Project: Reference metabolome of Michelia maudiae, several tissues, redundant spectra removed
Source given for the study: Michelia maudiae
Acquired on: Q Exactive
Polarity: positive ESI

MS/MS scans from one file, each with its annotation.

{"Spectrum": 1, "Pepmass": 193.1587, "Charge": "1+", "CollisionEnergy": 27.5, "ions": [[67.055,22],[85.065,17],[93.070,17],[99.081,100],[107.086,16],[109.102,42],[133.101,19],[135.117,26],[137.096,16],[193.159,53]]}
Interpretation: Likely formula C13H20O ([M+H]+, ion C13H21O+).
Assigned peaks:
67.055 C5H7+
85.065 C5H9O+
93.070 C7H9+
99.081 C6H11O+ loss of C7H10
107.086 C8H11+ loss of C5H10O
109.102 C8H13+ loss of C5H8O
133.101 C10H13+ loss of C3H8O
135.117 C10H15+ loss of C3H6O
137.096 C9H13O+ loss of C4H8
193.159 precursor
Structure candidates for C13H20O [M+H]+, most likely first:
0.13 Ionone, CC(=O)C=CC1C(C)=CCCC1(C)C
0.13 pseudoionone, CC(=O)C=CC=C(C)CCC=C(C)C
0.03 Edulan II, CC1CC=C2C(C)(C)CC=CC2(C)O1
0.71 something else

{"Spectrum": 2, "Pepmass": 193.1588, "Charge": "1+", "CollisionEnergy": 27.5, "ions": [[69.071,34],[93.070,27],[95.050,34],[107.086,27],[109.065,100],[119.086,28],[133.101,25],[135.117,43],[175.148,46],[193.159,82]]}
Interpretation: Composition C13H21O+; not identified further.
Assigned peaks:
69.071 C5H9+
93.070 C7H9+
95.050 C6H7O+ loss of C7H14
107.086 C8H11+ loss of C5H10O
109.065 C7H9O+ loss of C6H12
119.086 C9H11+ loss of C4H10O
133.101 C10H13+ loss of C3H8O
135.117 C10H15+ loss of C3H6O
175.148 C13H19+ loss of H2O
193.159 precursor
Structure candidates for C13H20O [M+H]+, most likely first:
0.39 Ionone, CC(=O)C=CC1C(C)=CCCC1(C)C
0.10 pseudoionone, CC(=O)C=CC=C(C)CCC=C(C)C
0.04 7-methyl-4-propan-2-yl-1,3,3a,4,5,7a-hexahydroinden-2-one, CC1=CCC(C(C)C)C2CC(=O)CC12
0.47 something else

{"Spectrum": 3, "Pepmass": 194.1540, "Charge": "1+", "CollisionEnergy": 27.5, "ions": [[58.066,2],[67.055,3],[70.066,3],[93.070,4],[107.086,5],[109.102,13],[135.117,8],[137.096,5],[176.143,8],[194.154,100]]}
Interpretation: Composition C12H20NO+; not identified further.
Assigned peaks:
58.066 C3H8N+
67.055 C5H7+
70.066 C4H8N+
93.070 C7H9+
107.086 C8H11+ loss of C4H9NO
109.102 C8H13+ loss of C4H7NO
135.117 C10H15+ loss of C2H5NO
137.096 C9H13O+ loss of C3H7N
176.143 C12H18N+ loss of H2O
194.154 precursor

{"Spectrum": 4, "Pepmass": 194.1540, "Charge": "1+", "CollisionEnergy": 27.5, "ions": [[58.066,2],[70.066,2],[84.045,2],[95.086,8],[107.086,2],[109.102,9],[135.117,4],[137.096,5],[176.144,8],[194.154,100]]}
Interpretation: Composition C12H20NO+; not identified further.
Assigned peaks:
58.066 C3H8N+
70.066 C4H8N+
84.045 C4H6NO+
95.086 C7H11+ loss of C5H9NO
107.086 C8H11+ loss of C4H9NO
109.102 C8H13+ loss of C4H7NO
135.117 C10H15+ loss of C2H5NO
137.096 C9H13O+ loss of C3H7N
176.144 C12H18N+ loss of H2O
194.154 precursor

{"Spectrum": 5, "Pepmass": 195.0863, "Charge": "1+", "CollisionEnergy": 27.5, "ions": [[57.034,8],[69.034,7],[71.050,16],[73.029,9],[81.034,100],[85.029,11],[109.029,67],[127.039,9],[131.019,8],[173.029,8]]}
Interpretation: [M+H]+ of C7H14O6. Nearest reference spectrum Quebrachitol, COC1C(O)C(O)C(O)C(O)C1O; the fit is partial, so an isomer is as likely. (Organic oxygen compounds > Organooxygen compounds).
Assigned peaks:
69.034 C4H5O+
71.050 C4H7O+
81.034 C5H5O+
85.029 C4H5O2+
109.029 C6H5O2+ loss of CH10O4
127.039 C6H7O3+ loss of CH8O3

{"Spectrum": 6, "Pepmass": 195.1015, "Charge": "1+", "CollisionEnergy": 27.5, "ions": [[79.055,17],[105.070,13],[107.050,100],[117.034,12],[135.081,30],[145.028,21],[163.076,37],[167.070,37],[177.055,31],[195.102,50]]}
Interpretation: Composition C11H15O3+; not identified further.
Assigned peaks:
79.055 C6H7+
105.070 C8H9+ loss of C3H6O3
107.050 C7H7O+ loss of C4H8O2
117.034 C8H5O+ loss of C3H10O2
135.081 C9H11O+ loss of C2H4O2
163.076 C10H11O2+ loss of CH4O
167.070 C9H11O3+ loss of C2H4
195.102 precursor
Structure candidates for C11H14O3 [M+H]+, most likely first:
0.15 2,6-Dimethoxy-4-(1-propenyl)phenol, CC=Cc1cc(OC)c(O)c(OC)c1
0.85 something else

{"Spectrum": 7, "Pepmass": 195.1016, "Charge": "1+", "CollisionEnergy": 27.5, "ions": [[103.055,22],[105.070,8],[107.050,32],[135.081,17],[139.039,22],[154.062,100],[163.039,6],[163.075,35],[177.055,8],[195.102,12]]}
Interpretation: Likely formula C11H14O3 ([M+H]+, ion C11H15O3+).
Assigned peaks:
103.055 C8H7+ loss of C3H8O3
105.070 C8H9+ loss of C3H6O3
107.050 C7H7O+ loss of C4H8O2
135.081 C9H11O+ loss of C2H4O2
139.039 C7H7O3+ loss of C4H8
154.062 C8H10O3+•
163.075 C10H11O2+ loss of CH4O
195.102 precursor
Structure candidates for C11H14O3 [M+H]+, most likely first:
0.49 Methoxyeugenol, C=CCc1cc(OC)c(O)c(OC)c1
0.51 something else

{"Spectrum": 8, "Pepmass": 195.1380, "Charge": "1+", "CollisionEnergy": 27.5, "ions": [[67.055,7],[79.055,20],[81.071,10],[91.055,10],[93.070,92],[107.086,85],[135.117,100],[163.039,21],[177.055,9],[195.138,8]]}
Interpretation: Composition C12H19O2+; not identified further.
Assigned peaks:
67.055 C5H7+
79.055 C6H7+
81.071 C6H9+
91.055 C7H7+
93.070 C7H9+
107.086 C8H11+ loss of C4H8O2
135.117 C10H15+ loss of C2H4O2
195.138 precursor

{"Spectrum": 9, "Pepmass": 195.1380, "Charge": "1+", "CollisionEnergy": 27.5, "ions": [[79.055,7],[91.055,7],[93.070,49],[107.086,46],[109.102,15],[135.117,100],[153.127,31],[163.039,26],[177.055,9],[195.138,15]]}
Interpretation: Composition C12H19O2+; not identified further.
Assigned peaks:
79.055 C6H7+
91.055 C7H7+
93.070 C7H9+
107.086 C8H11+ loss of C4H8O2
109.102 C8H13+ loss of C4H6O2
135.117 C10H15+ loss of C2H4O2
153.127 C10H17O+ loss of C2H2O
195.138 precursor

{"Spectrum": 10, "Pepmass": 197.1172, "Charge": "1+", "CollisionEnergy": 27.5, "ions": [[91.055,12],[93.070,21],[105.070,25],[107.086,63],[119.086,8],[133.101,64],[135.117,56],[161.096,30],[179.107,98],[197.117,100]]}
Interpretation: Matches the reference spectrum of Loliolide. Formula C11H16O3, ion [M+H]+, structure CC1(C)CC(O)CC2(C)OC(=O)C=C12.
Assigned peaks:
91.055 C7H7+
93.070 C7H9+
105.070 C8H9+ loss of C3H8O3
107.086 C8H11+ loss of C3H6O3
119.086 C9H11+ loss of C2H6O3
133.101 C10H13+ loss of CH2O2 + H2O
135.117 C10H15+ loss of CH2O3
161.096 C11H13O+ loss of 2 H2O
179.107 C11H15O2+ loss of H2O
197.117 precursor

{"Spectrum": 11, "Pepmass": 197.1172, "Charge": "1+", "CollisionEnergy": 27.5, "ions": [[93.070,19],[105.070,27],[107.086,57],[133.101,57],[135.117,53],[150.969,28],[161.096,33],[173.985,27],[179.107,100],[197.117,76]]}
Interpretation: C11H16O3, [M+H]+: Loliolide or an isomer (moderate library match). CC1(C)CC(O)CC2(C)OC(=O)C=C12.
Assigned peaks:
93.070 C7H9+
105.070 C8H9+ loss of C3H8O3
107.086 C8H11+ loss of C3H6O3
133.101 C10H13+ loss of CH2O2 + H2O
135.117 C10H15+ loss of CH2O3
161.096 C11H13O+ loss of 2 H2O
179.107 C11H15O2+ loss of H2O
197.117 precursor

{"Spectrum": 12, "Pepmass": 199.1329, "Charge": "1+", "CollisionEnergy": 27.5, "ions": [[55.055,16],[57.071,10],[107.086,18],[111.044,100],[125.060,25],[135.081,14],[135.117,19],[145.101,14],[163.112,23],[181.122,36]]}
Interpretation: Composition C11H19O3+; not identified further.
Assigned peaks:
55.055 C4H7+
57.071 C4H9+
107.086 C8H11+ loss of C3H8O3
111.044 C6H7O2+ loss of C5H12O
125.060 C7H9O2+ loss of C4H10O
135.081 C9H11O+ loss of C2H8O2
135.117 C10H15+ loss of CH2O2 + H2O
145.101 C11H13+ loss of 3 H2O
163.112 C11H15O+ loss of 2 H2O
181.122 C11H17O2+ loss of H2O

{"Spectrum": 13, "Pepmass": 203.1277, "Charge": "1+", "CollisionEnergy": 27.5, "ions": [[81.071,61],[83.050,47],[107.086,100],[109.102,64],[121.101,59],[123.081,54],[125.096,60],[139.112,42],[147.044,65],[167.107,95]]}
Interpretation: Likely formula C10H18O4 ([M+H]+, ion C10H19O4+).
Assigned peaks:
81.071 C6H9+
83.050 C5H7O+
107.086 C8H11+ loss of C2H8O4
109.102 C8H13+ loss of C2H6O4
121.101 C9H13+ loss of CH6O4
123.081 C8H11O+ loss of C2H8O3
125.096 C8H13O+ loss of C2H6O3
139.112 C9H15O+ loss of CH2O2 + H2O
167.107 C10H15O2+ loss of 2 H2O

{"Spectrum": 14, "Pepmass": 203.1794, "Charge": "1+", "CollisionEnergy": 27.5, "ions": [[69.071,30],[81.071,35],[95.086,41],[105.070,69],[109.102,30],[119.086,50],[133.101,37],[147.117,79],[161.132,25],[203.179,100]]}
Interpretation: Composition C15H23+; not identified further.
Assigned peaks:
69.071 C5H9+
81.071 C6H9+
95.086 C7H11+
105.070 C8H9+ loss of C7H14
109.102 C8H13+ loss of C7H10
119.086 C9H11+ loss of C6H12
133.101 C10H13+ loss of C5H10
147.117 C11H15+ loss of C4H8
161.132 C12H17+ loss of C3H6
203.179 precursor

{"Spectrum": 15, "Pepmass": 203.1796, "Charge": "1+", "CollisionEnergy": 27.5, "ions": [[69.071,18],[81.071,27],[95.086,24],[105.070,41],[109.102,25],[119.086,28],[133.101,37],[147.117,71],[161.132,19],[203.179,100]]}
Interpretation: Composition C15H23+; not identified further.
Assigned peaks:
69.071 C5H9+
81.071 C6H9+
95.086 C7H11+
105.070 C8H9+ loss of C7H14
109.102 C8H13+ loss of C7H10
119.086 C9H11+ loss of C6H12
133.101 C10H13+ loss of C5H10
147.117 C11H15+ loss of C4H8
161.132 C12H17+ loss of C3H6
203.179 precursor

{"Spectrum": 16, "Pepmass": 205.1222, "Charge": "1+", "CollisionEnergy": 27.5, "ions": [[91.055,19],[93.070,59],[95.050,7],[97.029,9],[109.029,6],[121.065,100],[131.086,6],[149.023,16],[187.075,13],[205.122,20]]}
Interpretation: Composition C13H17O2+; not identified further.
Assigned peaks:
91.055 C7H7+
93.070 C7H9+
95.050 C6H7O+
97.029 C5H5O2+
109.029 C6H5O2+ loss of C7H12
121.065 C8H9O+ loss of C5H8O
131.086 C10H11+ loss of C3H6O2
205.122 precursor

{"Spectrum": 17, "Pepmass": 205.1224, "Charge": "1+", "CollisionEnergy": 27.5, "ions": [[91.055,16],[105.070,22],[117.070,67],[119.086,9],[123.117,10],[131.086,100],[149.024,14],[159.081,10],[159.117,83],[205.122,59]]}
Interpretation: Composition C13H17O2+; not identified further.
Assigned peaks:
91.055 C7H7+
105.070 C8H9+
117.070 C9H9+ loss of C4H8O2
119.086 C9H11+ loss of C4H6O2
123.117 C9H15+ loss of C4H2O2
131.086 C10H11+ loss of C3H6O2
159.081 C11H11O+ loss of C2H6O
159.117 C12H15+ loss of CH2O2
205.122 precursor

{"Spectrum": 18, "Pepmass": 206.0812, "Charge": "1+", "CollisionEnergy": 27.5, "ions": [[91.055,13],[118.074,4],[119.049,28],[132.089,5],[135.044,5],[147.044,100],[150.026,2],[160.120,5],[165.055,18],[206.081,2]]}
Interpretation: Composition C11H12NO3+; not identified further.
Assigned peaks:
91.055 C7H7+
119.049 C8H7O+ loss of C3H5NO2
135.044 C8H7O2+ loss of C3H5NO
147.044 C9H7O2+ loss of C2H5NO
165.055 C9H9O3+ loss of C2H3N
206.081 precursor

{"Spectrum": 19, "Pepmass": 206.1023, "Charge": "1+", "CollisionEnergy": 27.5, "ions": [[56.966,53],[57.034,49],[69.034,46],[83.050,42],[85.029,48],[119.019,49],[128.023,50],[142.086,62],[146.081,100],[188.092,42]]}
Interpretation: Composition C8H16NO5+; not identified further.
Assigned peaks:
57.034 C3H5O+
69.034 C4H5O+
83.050 C5H7O+
85.029 C4H5O2+
142.086 C7H12NO2+ loss of CH2O2 + H2O
146.081 C6H12NO3+ loss of C2H4O2
188.092 C8H14NO4+ loss of H2O

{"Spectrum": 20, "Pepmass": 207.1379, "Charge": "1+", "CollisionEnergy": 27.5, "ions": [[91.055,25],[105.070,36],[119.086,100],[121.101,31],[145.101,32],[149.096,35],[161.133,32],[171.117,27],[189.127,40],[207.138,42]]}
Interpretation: Likely formula C13H18O2 ([M+H]+, ion C13H19O2+).
Assigned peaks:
91.055 C7H7+
105.070 C8H9+
119.086 C9H11+ loss of C4H8O2
121.101 C9H13+ loss of C4H6O2
145.101 C11H13+ loss of C2H6O2
149.096 C10H13O+ loss of C3H6O
161.133 C12H17+ loss of CH2O2
171.117 C13H15+ loss of 2 H2O
189.127 C13H17O+ loss of H2O
207.138 precursor
Structure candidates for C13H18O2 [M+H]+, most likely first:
0.05 CC1=CCC2(O1)C(C)=CC(=O)CC2(C)C
0.05 4-Oxo-b-ionone, CC(=O)C=CC1=C(C)C(=O)CCC1(C)C
0.05 3,5,5-trimethyl-4-[(E)-3-oxobut-1-enyl]cyclohex-2-en-1-one, CC(=O)C=CC1C(C)=CC(=O)CC1(C)C
0.03 C=C1C=CCC(C)(C)C1(O)C=CC(C)=O
0.82 something else

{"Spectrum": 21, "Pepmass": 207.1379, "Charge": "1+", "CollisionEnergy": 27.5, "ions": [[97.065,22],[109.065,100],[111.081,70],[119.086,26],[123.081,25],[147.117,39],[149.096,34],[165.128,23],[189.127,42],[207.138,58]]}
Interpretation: Composition C13H19O2+; not identified further.
Assigned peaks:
97.065 C6H9O+
109.065 C7H9O+ loss of C6H10O
111.081 C7H11O+ loss of C6H8O
119.086 C9H11+ loss of C4H8O2
123.081 C8H11O+ loss of C5H8O
147.117 C11H15+ loss of C2H4O2
149.096 C10H13O+ loss of C3H6O
165.128 C11H17O+ loss of C2H2O
189.127 C13H17O+ loss of H2O
207.138 precursor
Structure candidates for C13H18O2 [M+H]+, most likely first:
0.06 4-Oxo-b-ionone, CC(=O)C=CC1=C(C)C(=O)CCC1(C)C
0.04 CC1=CCC2(O1)C(C)=CC(=O)CC2(C)C
0.04 3,5,5-trimethyl-4-[(E)-3-oxobut-1-enyl]cyclohex-3-en-1-one, CC(=O)C=CC1=C(C)CC(=O)CC1(C)C
0.86 something else

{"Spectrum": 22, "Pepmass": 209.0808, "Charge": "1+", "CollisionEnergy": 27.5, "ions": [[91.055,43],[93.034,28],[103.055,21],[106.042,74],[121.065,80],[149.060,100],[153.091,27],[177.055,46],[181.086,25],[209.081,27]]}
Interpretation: Composition C11H13O4+; not identified further.
Assigned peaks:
91.055 C7H7+
93.034 C6H5O+
103.055 C8H7+
106.042 C7H6O+•
121.065 C8H9O+ loss of C3H4O3
149.060 C9H9O2+ loss of C2H4O2
153.091 C9H13O2+ loss of C2O2
177.055 C10H9O3+ loss of CH4O
181.086 C10H13O3+ loss of CO
209.081 precursor

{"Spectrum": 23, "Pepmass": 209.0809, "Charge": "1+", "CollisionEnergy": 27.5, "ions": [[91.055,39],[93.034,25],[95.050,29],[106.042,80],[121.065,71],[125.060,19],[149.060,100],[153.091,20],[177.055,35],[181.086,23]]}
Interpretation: Composition C11H13O4+; not identified further.
Assigned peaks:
91.055 C7H7+
93.034 C6H5O+
95.050 C6H7O+
106.042 C7H6O+•
121.065 C8H9O+ loss of C3H4O3
125.060 C7H9O2+ loss of C4H4O2
149.060 C9H9O2+ loss of C2H4O2
153.091 C9H13O2+ loss of C2O2
177.055 C10H9O3+ loss of CH4O
181.086 C10H13O3+ loss of CO

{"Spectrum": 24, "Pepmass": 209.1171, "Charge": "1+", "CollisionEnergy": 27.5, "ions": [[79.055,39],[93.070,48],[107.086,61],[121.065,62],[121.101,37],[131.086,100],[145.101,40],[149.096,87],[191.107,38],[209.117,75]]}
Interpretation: Composition C12H17O3+; not identified further.
Assigned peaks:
79.055 C6H7+
93.070 C7H9+
107.086 C8H11+
121.065 C8H9O+ loss of C4H8O2
121.101 C9H13+ loss of C3H4O3
131.086 C10H11+ loss of C2H6O3
145.101 C11H13+ loss of CH2O2 + H2O
149.096 C10H13O+ loss of C2H4O2
191.107 C12H15O2+ loss of H2O
209.117 precursor

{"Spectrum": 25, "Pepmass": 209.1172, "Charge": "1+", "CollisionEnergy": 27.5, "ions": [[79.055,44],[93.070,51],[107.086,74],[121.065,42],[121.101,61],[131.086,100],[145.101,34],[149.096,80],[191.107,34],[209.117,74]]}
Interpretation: Composition C12H17O3+; not identified further.
Assigned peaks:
79.055 C6H7+
93.070 C7H9+
107.086 C8H11+
121.065 C8H9O+ loss of C4H8O2
121.101 C9H13+ loss of C3H4O3
131.086 C10H11+ loss of C2H6O3
145.101 C11H13+ loss of CH2O2 + H2O
149.096 C10H13O+ loss of C2H4O2
191.107 C12H15O2+ loss of H2O
209.117 precursor

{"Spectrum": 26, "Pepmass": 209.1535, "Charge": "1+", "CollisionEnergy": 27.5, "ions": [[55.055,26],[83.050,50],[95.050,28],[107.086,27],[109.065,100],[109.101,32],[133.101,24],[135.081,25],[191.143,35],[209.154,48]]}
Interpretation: Composition C13H21O2+; not identified further.
Assigned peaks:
55.055 C4H7+
83.050 C5H7O+
95.050 C6H7O+
107.086 C8H11+
109.065 C7H9O+
109.101 C8H13+
133.101 C10H13+ loss of C3H8O2
135.081 C9H11O+ loss of C4H10O
191.143 C13H19O+ loss of H2O
209.154 precursor

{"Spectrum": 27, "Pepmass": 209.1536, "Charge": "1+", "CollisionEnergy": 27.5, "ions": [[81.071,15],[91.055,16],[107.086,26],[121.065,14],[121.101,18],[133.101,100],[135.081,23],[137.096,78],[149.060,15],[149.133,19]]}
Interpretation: Composition C13H21O2+; not identified further.
Assigned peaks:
81.071 C6H9+
91.055 C7H7+
107.086 C8H11+
121.065 C8H9O+ loss of C5H12O
121.101 C9H13+ loss of C4H8O2
133.101 C10H13+ loss of C3H8O2
135.081 C9H11O+ loss of C4H10O
137.096 C9H13O+ loss of C4H8O
149.133 C11H17+ loss of C2H4O2

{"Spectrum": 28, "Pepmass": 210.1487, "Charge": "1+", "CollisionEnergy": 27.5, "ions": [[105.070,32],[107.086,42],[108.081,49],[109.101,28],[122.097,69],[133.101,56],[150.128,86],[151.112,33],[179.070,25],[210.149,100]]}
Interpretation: Composition C12H20NO2+; not identified further.
Assigned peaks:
105.070 C8H9+
107.086 C8H11+
108.081 C7H10N+
109.101 C8H13+
122.097 C8H12N+ loss of C4H8O2
133.101 C10H13+ loss of C2H7NO2
150.128 C10H16N+ loss of C2H4O2
151.112 C10H15O+ loss of C2H5NO
210.149 precursor

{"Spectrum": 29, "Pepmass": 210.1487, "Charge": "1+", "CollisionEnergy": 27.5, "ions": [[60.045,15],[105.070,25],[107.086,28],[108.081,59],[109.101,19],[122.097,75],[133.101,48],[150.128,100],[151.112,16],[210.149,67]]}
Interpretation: Composition C12H20NO2+; not identified further.
Assigned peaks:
60.045 C2H6NO+
105.070 C8H9+
107.086 C8H11+
108.081 C7H10N+
109.101 C8H13+
122.097 C8H12N+ loss of C4H8O2
133.101 C10H13+ loss of C2H7NO2
150.128 C10H16N+ loss of C2H4O2
151.112 C10H15O+ loss of C2H5NO
210.149 precursor

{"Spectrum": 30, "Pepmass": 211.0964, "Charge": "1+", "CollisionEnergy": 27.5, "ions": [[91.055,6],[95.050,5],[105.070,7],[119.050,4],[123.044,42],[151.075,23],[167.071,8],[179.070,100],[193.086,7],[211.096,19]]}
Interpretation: Composition C11H15O4+; not identified further.
Assigned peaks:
91.055 C7H7+
95.050 C6H7O+
105.070 C8H9+
119.050 C8H7O+ loss of C3H8O3
123.044 C7H7O2+ loss of C4H8O2
151.075 C9H11O2+ loss of C2H4O2
167.071 C9H11O3+ loss of C2H4O
179.070 C10H11O3+ loss of CH4O
193.086 C11H13O3+ loss of H2O
211.096 precursor

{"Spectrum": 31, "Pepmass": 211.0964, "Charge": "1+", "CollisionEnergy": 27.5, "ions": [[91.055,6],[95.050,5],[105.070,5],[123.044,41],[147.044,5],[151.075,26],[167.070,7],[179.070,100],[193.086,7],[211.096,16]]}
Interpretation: Composition C11H15O4+; not identified further.
Assigned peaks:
91.055 C7H7+
95.050 C6H7O+
105.070 C8H9+
123.044 C7H7O2+ loss of C4H8O2
147.044 C9H7O2+ loss of C2H8O2
151.075 C9H11O2+ loss of C2H4O2
167.070 C9H11O3+ loss of C2H4O
179.070 C10H11O3+ loss of CH4O
193.086 C11H13O3+ loss of H2O
211.096 precursor

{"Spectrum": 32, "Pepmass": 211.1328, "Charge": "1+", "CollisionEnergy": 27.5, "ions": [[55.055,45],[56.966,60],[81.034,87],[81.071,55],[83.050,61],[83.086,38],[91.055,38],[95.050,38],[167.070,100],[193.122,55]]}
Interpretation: Composition C12H19O3+; not identified further.
Assigned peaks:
55.055 C4H7+
81.034 C5H5O+
81.071 C6H9+
83.050 C5H7O+
83.086 C6H11+
91.055 C7H7+
95.050 C6H7O+
167.070 C9H11O3+ loss of C3H8
193.122 C12H17O2+ loss of H2O

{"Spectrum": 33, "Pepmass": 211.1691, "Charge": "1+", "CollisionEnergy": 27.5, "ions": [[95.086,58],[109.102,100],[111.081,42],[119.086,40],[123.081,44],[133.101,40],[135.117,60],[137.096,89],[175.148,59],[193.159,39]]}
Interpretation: Composition C13H23O2+; not identified further.
Assigned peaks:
95.086 C7H11+
109.102 C8H13+
111.081 C7H11O+
123.081 C8H11O+ loss of C5H12O
133.101 C10H13+ loss of C3H10O2
135.117 C10H15+ loss of C3H8O2
137.096 C9H13O+ loss of C4H10O
175.148 C13H19+ loss of 2 H2O
193.159 C13H21O+ loss of H2O

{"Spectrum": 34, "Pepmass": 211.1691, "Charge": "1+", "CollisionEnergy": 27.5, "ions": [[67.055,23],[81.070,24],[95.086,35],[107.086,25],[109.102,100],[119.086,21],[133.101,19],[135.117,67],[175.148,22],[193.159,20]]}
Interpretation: Composition C13H23O2+; not identified further.
Assigned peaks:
67.055 C5H7+
81.070 C6H9+
95.086 C7H11+
107.086 C8H11+
109.102 C8H13+
133.101 C10H13+ loss of C3H10O2
135.117 C10H15+ loss of C3H8O2
175.148 C13H19+ loss of 2 H2O
193.159 C13H21O+ loss of H2O

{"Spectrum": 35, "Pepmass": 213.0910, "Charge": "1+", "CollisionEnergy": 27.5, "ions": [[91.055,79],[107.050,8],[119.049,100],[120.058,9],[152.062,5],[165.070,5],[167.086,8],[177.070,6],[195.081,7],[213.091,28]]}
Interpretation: Composition C14H13O2+; not identified further. Class: Stilbenes.
Assigned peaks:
91.055 C7H7+
107.050 C7H7O+
119.049 C8H7O+ loss of C6H6O
165.070 C13H9+ loss of CH4O2
167.086 C13H11+ loss of CH2O2
177.070 C14H9+ loss of 2 H2O
195.081 C14H11O+ loss of H2O
213.091 precursor

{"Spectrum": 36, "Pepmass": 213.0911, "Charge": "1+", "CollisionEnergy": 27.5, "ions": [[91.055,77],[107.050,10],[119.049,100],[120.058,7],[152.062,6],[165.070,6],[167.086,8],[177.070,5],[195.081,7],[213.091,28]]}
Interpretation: Composition C14H13O2+; not identified further. Class: Stilbenes.
Assigned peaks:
91.055 C7H7+
107.050 C7H7O+
119.049 C8H7O+ loss of C6H6O
165.070 C13H9+ loss of CH4O2
167.086 C13H11+ loss of CH2O2
177.070 C14H9+ loss of 2 H2O
195.081 C14H11O+ loss of H2O
213.091 precursor

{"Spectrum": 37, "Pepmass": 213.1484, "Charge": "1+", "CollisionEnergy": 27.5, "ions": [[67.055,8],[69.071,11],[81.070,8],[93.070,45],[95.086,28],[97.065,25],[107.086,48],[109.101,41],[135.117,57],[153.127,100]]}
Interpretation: Composition C12H21O3+; not identified further.
Assigned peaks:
67.055 C5H7+
69.071 C5H9+
81.070 C6H9+
93.070 C7H9+
95.086 C7H11+
97.065 C6H9O+
107.086 C8H11+
109.101 C8H13+
135.117 C10H15+ loss of C2H6O3
153.127 C10H17O+ loss of C2H4O2

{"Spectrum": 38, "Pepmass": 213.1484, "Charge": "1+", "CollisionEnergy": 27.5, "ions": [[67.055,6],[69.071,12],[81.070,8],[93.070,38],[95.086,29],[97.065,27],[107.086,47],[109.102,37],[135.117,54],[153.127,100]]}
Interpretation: Composition C12H21O3+; not identified further.
Assigned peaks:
67.055 C5H7+
69.071 C5H9+
81.070 C6H9+
93.070 C7H9+
95.086 C7H11+
97.065 C6H9O+
107.086 C8H11+
109.102 C8H13+
135.117 C10H15+ loss of C2H6O3
153.127 C10H17O+ loss of C2H4O2
